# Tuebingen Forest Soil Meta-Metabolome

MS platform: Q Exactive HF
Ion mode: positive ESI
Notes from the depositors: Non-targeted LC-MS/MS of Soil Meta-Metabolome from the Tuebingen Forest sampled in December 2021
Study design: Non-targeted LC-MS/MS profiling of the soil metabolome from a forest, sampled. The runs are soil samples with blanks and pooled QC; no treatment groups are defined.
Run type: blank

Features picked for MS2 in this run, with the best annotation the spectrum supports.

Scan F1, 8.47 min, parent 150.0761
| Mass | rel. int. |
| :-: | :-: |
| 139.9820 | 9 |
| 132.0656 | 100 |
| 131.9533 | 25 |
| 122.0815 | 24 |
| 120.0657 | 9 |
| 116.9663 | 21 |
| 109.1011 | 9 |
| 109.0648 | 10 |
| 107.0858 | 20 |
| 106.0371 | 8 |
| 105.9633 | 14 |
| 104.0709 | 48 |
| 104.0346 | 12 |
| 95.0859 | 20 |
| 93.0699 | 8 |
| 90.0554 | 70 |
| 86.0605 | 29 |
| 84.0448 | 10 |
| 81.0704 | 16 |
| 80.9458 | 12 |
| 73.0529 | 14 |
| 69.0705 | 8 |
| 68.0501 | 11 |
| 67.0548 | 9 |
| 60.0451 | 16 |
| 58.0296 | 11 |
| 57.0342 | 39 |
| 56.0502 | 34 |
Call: Ion formula C5H12NO4+; adduct and structure open. Estimated probability 0.99.
Peak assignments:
m/z 132.0656 C5H10NO3+
m/z 122.0815 C4H12NO3+
m/z 120.0657 C4H10NO3+
m/z 104.0709 C4H10NO2+
m/z 104.0346 C3H6NO3+
m/z 90.0554 C3H8NO2+
m/z 86.0605 C4H8NO+
m/z 84.0448 C4H6NO+
m/z 68.0501 C4H6N+
m/z 60.0451 C2H6NO+
m/z 58.0296 C2H4NO+
m/z 57.0342 C3H5O+
m/z 56.0502 C3H6N+

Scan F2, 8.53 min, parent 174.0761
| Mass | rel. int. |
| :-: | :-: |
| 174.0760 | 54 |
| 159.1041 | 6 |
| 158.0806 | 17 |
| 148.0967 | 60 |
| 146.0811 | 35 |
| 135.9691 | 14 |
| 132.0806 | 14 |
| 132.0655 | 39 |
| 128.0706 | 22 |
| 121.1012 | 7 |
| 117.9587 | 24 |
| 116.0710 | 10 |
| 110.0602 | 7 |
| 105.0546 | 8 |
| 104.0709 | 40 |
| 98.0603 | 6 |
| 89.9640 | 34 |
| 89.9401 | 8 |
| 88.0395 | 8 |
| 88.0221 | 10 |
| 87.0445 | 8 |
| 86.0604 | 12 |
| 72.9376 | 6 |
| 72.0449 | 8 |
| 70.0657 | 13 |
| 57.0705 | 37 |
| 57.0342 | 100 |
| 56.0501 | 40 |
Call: Ion formula C7H12NO4+; adduct and structure open. Estimated probability 0.98.
Possible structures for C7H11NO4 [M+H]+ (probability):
2-(2-oxobutanoylamino)propanoic acid, CCC(=O)C(=O)NC(C)C(=O)O, p=0.19
something else, p=0.81
Peak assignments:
m/z 174.0760 C7H12NO4+ precursor
m/z 146.0811 C6H12NO3+
m/z 132.0655 C5H10NO3+
m/z 128.0706 C6H10NO2+
m/z 116.0710 C5H10NO2+
m/z 110.0602 C6H8NO+
m/z 105.0546 C4H9O3+
m/z 104.0709 C4H10NO2+
m/z 98.0603 C5H8NO+
m/z 88.0395 C3H6NO2+
m/z 87.0445 C4H7O2+
m/z 86.0604 C4H8NO+
m/z 72.0449 C3H6NO+
m/z 70.0657 C4H8N+
m/z 57.0705 C4H9+
m/z 57.0342 C3H5O+
m/z 56.0501 C3H6N+

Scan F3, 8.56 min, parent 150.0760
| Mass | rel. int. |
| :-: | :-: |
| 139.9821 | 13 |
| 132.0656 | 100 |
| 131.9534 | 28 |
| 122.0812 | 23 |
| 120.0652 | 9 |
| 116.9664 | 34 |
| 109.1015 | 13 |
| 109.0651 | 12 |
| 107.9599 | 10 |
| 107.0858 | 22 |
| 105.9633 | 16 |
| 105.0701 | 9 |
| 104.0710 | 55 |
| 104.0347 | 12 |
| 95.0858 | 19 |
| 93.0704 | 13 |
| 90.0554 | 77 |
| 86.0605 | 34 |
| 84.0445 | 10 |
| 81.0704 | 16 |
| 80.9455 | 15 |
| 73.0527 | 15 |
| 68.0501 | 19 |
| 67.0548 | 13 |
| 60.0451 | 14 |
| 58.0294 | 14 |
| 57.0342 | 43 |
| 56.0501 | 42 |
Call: Ion formula C5H12NO4+; adduct and structure open. Estimated probability 0.99.
Peak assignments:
m/z 132.0656 C5H10NO3+
m/z 122.0812 C4H12NO3+
m/z 120.0652 C4H10NO3+
m/z 104.0710 C4H10NO2+
m/z 104.0347 C3H6NO3+
m/z 90.0554 C3H8NO2+
m/z 86.0605 C4H8NO+
m/z 84.0445 C4H6NO+
m/z 68.0501 C4H6N+
m/z 60.0451 C2H6NO+
m/z 58.0294 C2H4NO+
m/z 57.0342 C3H5O+
m/z 56.0501 C3H6N+

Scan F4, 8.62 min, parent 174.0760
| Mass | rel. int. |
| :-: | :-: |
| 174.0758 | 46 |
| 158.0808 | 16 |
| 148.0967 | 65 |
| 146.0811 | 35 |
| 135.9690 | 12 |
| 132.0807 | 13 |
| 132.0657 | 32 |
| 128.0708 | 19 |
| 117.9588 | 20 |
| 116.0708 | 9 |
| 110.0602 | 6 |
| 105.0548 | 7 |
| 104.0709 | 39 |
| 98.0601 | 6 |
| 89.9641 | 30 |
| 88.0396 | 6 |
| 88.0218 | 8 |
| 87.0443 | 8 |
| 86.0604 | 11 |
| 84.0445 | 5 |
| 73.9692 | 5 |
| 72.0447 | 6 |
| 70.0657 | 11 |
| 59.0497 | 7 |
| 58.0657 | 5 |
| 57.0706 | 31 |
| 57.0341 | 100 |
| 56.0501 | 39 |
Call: Ion formula C7H12NO4+; adduct and structure open. Estimated probability 0.98.
Possible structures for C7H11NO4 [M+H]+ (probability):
2-(2-oxobutanoylamino)propanoic acid, CCC(=O)C(=O)NC(C)C(=O)O, p=0.19
something else, p=0.81
Peak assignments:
m/z 174.0758 C7H12NO4+ precursor
m/z 146.0811 C6H12NO3+
m/z 132.0657 C5H10NO3+
m/z 128.0708 C6H10NO2+
m/z 116.0708 C5H10NO2+
m/z 110.0602 C6H8NO+
m/z 105.0548 C4H9O3+
m/z 104.0709 C4H10NO2+
m/z 98.0601 C5H8NO+
m/z 88.0396 C3H6NO2+
m/z 87.0443 C4H7O2+
m/z 86.0604 C4H8NO+
m/z 84.0445 C4H6NO+
m/z 72.0447 C3H6NO+
m/z 70.0657 C4H8N+
m/z 59.0497 C3H7O+
m/z 58.0657 C3H8N+
m/z 57.0706 C4H9+
m/z 57.0341 C3H5O+
m/z 56.0501 C3H6N+

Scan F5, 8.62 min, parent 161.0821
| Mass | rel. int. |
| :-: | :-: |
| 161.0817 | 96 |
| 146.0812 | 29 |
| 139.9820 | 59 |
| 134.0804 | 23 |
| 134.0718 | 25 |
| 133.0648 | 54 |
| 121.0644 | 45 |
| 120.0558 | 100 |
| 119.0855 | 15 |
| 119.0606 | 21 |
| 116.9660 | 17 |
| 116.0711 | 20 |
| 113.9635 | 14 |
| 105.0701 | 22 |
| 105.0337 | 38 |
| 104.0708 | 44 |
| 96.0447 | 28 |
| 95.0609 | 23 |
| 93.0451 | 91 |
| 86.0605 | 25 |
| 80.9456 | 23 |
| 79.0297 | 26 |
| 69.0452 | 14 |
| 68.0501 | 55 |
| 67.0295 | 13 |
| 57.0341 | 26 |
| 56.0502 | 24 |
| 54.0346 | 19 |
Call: Ion formula C8H9N4+; adduct and structure open. Estimated probability 0.96.
Peak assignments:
m/z 161.0817 C8H9N4+ precursor
m/z 134.0718 C7H8N3+
m/z 121.0644 C6H7N3+•
m/z 120.0558 C6H6N3+
m/z 119.0606 C7H7N2+
m/z 95.0609 C5H7N2+
m/z 93.0451 C5H5N2+
m/z 79.0297 C4H3N2+
m/z 69.0452 C3H5N2+
m/z 68.0501 C4H6N+
m/z 67.0295 C3H3N2+
m/z 56.0502 C3H6N+
m/z 54.0346 C3H4N+

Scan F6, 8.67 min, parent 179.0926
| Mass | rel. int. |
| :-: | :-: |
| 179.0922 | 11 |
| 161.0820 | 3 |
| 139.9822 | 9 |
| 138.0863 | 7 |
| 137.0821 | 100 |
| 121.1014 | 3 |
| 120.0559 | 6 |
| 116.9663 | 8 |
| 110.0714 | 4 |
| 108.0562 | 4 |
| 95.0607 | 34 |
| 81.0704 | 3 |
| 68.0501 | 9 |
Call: Ion formula C8H11N4O+; adduct and structure open. Estimated probability 1.00.
Peak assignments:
m/z 179.0922 C8H11N4O+ precursor
m/z 137.0821 C6H9N4+
m/z 120.0559 C6H6N3+
m/z 110.0714 C5H8N3+
m/z 95.0607 C5H7N2+
m/z 68.0501 C4H6N+

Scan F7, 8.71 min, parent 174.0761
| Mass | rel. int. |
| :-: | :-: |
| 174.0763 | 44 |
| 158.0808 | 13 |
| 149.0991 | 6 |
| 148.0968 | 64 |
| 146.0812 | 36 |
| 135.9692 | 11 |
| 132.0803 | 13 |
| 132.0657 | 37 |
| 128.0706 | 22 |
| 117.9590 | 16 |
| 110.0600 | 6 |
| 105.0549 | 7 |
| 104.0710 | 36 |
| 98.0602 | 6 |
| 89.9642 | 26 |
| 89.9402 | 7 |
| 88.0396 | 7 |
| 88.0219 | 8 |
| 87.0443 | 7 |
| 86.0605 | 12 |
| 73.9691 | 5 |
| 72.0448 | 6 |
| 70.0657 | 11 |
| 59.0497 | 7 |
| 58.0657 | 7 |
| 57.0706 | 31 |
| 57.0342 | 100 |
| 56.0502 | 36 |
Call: Ion formula C7H12NO4+; adduct and structure open. Estimated probability 0.98.
Possible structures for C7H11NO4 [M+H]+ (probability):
2-(2-oxobutanoylamino)propanoic acid, CCC(=O)C(=O)NC(C)C(=O)O, p=0.19
something else, p=0.81
Peak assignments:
m/z 174.0763 C7H12NO4+ precursor
m/z 146.0812 C6H12NO3+
m/z 132.0657 C5H10NO3+
m/z 128.0706 C6H10NO2+
m/z 110.0600 C6H8NO+
m/z 105.0549 C4H9O3+
m/z 104.0710 C4H10NO2+
m/z 98.0602 C5H8NO+
m/z 88.0396 C3H6NO2+
m/z 87.0443 C4H7O2+
m/z 86.0605 C4H8NO+
m/z 72.0448 C3H6NO+
m/z 70.0657 C4H8N+
m/z 59.0497 C3H7O+
m/z 58.0657 C3H8N+
m/z 57.0706 C4H9+
m/z 57.0342 C3H5O+
m/z 56.0502 C3H6N+

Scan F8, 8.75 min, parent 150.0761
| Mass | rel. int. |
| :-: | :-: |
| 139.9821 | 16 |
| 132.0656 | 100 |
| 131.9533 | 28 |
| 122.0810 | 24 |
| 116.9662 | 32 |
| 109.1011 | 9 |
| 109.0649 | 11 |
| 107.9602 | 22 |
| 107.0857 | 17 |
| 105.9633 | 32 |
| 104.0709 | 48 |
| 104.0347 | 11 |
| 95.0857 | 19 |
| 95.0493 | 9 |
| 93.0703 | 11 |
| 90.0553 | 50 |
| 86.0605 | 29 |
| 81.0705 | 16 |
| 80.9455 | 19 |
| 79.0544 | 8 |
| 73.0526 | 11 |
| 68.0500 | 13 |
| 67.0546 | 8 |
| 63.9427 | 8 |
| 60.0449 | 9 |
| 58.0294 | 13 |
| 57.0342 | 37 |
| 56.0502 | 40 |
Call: Ion formula C5H12NO4+; adduct and structure open. Estimated probability 0.99.
Peak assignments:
m/z 132.0656 C5H10NO3+
m/z 122.0810 C4H12NO3+
m/z 104.0709 C4H10NO2+
m/z 104.0347 C3H6NO3+
m/z 90.0553 C3H8NO2+
m/z 86.0605 C4H8NO+
m/z 68.0500 C4H6N+
m/z 60.0449 C2H6NO+
m/z 58.0294 C2H4NO+
m/z 57.0342 C3H5O+
m/z 56.0502 C3H6N+

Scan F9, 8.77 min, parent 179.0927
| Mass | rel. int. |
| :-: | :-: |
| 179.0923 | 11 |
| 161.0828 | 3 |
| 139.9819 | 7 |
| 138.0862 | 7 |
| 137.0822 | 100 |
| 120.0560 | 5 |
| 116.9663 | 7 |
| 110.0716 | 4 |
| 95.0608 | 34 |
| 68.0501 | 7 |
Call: Ion formula C8H11N4O+; adduct and structure open. Estimated probability 1.00.
Peak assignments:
m/z 179.0923 C8H11N4O+ precursor
m/z 137.0822 C6H9N4+
m/z 120.0560 C6H6N3+
m/z 95.0608 C5H7N2+
m/z 68.0501 C4H6N+

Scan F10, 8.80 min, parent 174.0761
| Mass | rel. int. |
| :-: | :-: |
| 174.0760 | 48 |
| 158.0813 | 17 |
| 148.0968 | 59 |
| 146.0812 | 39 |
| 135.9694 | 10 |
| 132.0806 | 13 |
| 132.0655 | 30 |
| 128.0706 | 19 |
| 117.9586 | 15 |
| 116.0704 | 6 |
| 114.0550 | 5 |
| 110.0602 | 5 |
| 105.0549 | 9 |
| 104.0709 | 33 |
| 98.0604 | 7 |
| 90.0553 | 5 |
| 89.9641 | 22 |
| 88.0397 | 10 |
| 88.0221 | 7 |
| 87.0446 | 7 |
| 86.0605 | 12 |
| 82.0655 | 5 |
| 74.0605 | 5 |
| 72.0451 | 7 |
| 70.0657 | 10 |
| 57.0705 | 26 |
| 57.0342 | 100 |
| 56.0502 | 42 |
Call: Ion formula C7H12NO4+; adduct and structure open. Estimated probability 0.98.
Possible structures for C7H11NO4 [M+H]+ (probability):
2-(2-oxobutanoylamino)propanoic acid, CCC(=O)C(=O)NC(C)C(=O)O, p=0.19
something else, p=0.81
Peak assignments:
m/z 174.0760 C7H12NO4+ precursor
m/z 146.0812 C6H12NO3+
m/z 132.0655 C5H10NO3+
m/z 128.0706 C6H10NO2+
m/z 116.0704 C5H10NO2+
m/z 114.0550 C5H8NO2+
m/z 110.0602 C6H8NO+
m/z 105.0549 C4H9O3+
m/z 104.0709 C4H10NO2+
m/z 98.0604 C5H8NO+
m/z 90.0553 C3H8NO2+
m/z 88.0397 C3H6NO2+
m/z 87.0446 C4H7O2+
m/z 86.0605 C4H8NO+
m/z 82.0655 C5H8N+
m/z 74.0605 C3H8NO+
m/z 72.0451 C3H6NO+
m/z 70.0657 C4H8N+
m/z 57.0705 C4H9+
m/z 57.0342 C3H5O+
m/z 56.0502 C3H6N+

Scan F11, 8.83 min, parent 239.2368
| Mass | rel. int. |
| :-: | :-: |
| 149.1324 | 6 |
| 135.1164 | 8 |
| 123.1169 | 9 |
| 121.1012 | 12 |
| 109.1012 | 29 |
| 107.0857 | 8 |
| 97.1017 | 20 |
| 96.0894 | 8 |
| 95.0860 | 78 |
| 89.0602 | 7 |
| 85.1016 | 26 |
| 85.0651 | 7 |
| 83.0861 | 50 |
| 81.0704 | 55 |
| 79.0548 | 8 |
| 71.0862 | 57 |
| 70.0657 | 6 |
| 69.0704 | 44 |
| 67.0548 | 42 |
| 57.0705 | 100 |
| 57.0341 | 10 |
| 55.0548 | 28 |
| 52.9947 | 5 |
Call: Ion formula C16H31O+; adduct and structure open. Likely class: Fatty Acyls. Estimated probability 1.00.
Peak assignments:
m/z 123.1169 C9H15+
m/z 121.1012 C9H13+
m/z 109.1012 C8H13+
m/z 107.0857 C8H11+
m/z 97.1017 C7H13+
m/z 95.0860 C7H11+
m/z 85.1016 C6H13+
m/z 85.0651 C5H9O+
m/z 83.0861 C6H11+
m/z 81.0704 C6H9+
m/z 79.0548 C6H7+
m/z 71.0862 C5H11+
m/z 69.0704 C5H9+
m/z 67.0548 C5H7+
m/z 57.0705 C4H9+
m/z 57.0341 C3H5O+
m/z 55.0548 C4H7+

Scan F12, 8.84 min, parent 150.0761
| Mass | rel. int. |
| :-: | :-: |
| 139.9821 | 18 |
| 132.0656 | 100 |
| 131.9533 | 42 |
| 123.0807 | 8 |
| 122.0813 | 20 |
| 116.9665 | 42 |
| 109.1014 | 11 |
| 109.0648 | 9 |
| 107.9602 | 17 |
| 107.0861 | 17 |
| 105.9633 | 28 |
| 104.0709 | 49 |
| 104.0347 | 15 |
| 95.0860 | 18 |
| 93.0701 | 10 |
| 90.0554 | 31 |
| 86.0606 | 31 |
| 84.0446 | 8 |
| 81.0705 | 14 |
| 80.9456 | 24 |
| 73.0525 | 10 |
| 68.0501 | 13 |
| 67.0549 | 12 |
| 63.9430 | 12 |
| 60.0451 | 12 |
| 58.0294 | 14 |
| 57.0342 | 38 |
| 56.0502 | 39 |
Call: Likely formula C5H11NO4 ([M+H]+, ion C5H12NO4+). Estimated probability 0.97.
Peak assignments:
m/z 132.0656 C5H10NO3+
m/z 122.0813 C4H12NO3+
m/z 104.0709 C4H10NO2+
m/z 104.0347 C3H6NO3+
m/z 90.0554 C3H8NO2+
m/z 86.0606 C4H8NO+
m/z 84.0446 C4H6NO+
m/z 68.0501 C4H6N+
m/z 60.0451 C2H6NO+
m/z 58.0294 C2H4NO+
m/z 57.0342 C3H5O+
m/z 56.0502 C3H6N+

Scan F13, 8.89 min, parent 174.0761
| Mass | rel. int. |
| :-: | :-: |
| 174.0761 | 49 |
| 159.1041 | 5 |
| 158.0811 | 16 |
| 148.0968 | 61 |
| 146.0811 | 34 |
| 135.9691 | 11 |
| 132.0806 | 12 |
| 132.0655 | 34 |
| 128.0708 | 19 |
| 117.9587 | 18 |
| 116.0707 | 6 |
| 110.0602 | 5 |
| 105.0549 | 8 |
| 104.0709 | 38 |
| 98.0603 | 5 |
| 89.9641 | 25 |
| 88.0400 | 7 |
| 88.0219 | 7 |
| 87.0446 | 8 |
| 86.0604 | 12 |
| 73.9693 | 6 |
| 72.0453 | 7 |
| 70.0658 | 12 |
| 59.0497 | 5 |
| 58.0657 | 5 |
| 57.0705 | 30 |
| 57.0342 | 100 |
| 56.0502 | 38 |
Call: Ion formula C7H12NO4+; adduct and structure open. Estimated probability 0.98.
Possible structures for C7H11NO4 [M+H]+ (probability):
2-(2-oxobutanoylamino)propanoic acid, CCC(=O)C(=O)NC(C)C(=O)O, p=0.19
something else, p=0.81
Peak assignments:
m/z 174.0761 C7H12NO4+ precursor
m/z 146.0811 C6H12NO3+
m/z 132.0655 C5H10NO3+
m/z 128.0708 C6H10NO2+
m/z 116.0707 C5H10NO2+
m/z 110.0602 C6H8NO+
m/z 105.0549 C4H9O3+
m/z 104.0709 C4H10NO2+
m/z 98.0603 C5H8NO+
m/z 88.0400 C3H6NO2+
m/z 87.0446 C4H7O2+
m/z 86.0604 C4H8NO+
m/z 72.0453 C3H6NO+
m/z 70.0658 C4H8N+
m/z 59.0497 C3H7O+
m/z 58.0657 C3H8N+
m/z 57.0705 C4H9+
m/z 57.0342 C3H5O+
m/z 56.0502 C3H6N+

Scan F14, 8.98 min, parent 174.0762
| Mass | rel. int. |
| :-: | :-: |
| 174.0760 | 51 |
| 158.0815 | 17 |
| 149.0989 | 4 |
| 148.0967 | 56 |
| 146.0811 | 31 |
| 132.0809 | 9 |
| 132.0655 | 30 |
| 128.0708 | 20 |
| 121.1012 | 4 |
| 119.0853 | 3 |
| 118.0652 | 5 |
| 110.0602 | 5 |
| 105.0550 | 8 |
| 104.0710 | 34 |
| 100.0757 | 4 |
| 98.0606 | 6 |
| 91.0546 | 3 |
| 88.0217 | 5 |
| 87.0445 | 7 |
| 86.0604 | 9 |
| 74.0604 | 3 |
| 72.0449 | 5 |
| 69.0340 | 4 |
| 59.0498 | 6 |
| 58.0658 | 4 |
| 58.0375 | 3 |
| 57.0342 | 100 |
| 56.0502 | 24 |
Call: Ion formula C7H12NO4+; adduct and structure open. Estimated probability 0.98.
Peak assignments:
m/z 174.0760 C7H12NO4+ precursor
m/z 146.0811 C6H12NO3+
m/z 132.0655 C5H10NO3+
m/z 128.0708 C6H10NO2+
m/z 110.0602 C6H8NO+
m/z 105.0550 C4H9O3+
m/z 104.0710 C4H10NO2+
m/z 100.0757 C5H10NO+
m/z 98.0606 C5H8NO+
m/z 87.0445 C4H7O2+
m/z 86.0604 C4H8NO+
m/z 72.0449 C3H6NO+
m/z 59.0498 C3H7O+
m/z 58.0658 C3H8N+
m/z 57.0342 C3H5O+
m/z 56.0502 C3H6N+
